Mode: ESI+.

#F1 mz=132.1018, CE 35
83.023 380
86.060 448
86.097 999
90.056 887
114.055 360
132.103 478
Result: C6H14NO2+; most likely C6H13NO2 as [M+H]+. No structure assigned. Confidence 0.90. Retention time: 9.9 min.
Assigned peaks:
86.060: C4H8NO+ (C2H6O lost)
86.097: C5H12N+ (CH2O2 lost)
90.056: C3H8NO2+ (C3H6 lost)
132.103: C6H14NO2+ (precursor)

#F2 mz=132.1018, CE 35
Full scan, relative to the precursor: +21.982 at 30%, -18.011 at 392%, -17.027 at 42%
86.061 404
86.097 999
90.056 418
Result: C6H14NO2+; most likely C6H13NO2 as [M+H]+. No structure assigned. Confidence 0.91. Retention time: 10.7 min.
Structure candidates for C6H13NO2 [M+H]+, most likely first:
Isoleucine, CCC(C)C(N)C(=O)O, p=11%
not listed, p=89%
Assigned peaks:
86.061: C4H8NO+ (C2H6O lost)
86.097: C5H12N+ (CH2O2 lost)
90.056: C3H8NO2+ (C3H6 lost)

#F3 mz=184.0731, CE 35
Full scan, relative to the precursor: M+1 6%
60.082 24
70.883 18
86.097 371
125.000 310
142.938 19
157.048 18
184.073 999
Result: Phosphocholine, C[N+](C)(C)CCOP(=O)([O-])O; C5H15NO4P, [M]+. No standard was run. Confidence 0.95. Retention time: 10.8 min.
Structure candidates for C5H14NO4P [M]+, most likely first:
Phosphocholine, C[N+](C)(C)CCOP(=O)([O-])O, p=95%
not listed, p=5%
Assigned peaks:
60.082: C3H10N+ protonated trimethylamine
86.097: C5H12N+ (H3PO4 lost)
125.000: C2H6O4P+ (C3H9N lost)
184.073: C5H15NO4P+ (precursor)

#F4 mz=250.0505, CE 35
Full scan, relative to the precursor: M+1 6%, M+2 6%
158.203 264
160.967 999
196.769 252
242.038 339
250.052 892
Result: Ion formula C7H17KNO4S+; adduct and structure open. Another ion of the same compound would help confirm this. Confidence 0.97. Retention time: 10.9 min.
Assigned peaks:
160.967: C3H6KO3S+ (C4H11NO lost)
250.052: C7H17KNO4S+ (precursor)

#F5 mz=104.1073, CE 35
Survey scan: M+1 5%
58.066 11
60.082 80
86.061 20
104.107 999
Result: Choline, C[N+](C)(C)CCO; C5H14NO, [M]+. No standard was run. Likely class: Organonitrogen compounds. Confidence 0.92. Retention time: 10.9 min.
Structure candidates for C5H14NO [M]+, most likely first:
Choline, C[N+](C)(C)CCO, p=92%
not listed, p=8%
Assigned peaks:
58.066: C3H8N+ dimethyliminium
60.082: C3H10N+ protonated trimethylamine
104.107: C5H14NO+ (precursor)

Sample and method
Organism or sample type: Mus musculus
Mass spectrometer: Thermo Q Exactive Orbitrap
Preparation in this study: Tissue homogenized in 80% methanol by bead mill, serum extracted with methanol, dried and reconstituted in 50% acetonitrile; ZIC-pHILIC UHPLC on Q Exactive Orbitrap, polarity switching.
Treatment: 13C-glucose infusion of dam for 3 hours
Material: fetal heart
Time: embryonic day 12
Genotype: Akita diabetic dam
Health: diabetic pregnancy (hyperglycemic)
Title: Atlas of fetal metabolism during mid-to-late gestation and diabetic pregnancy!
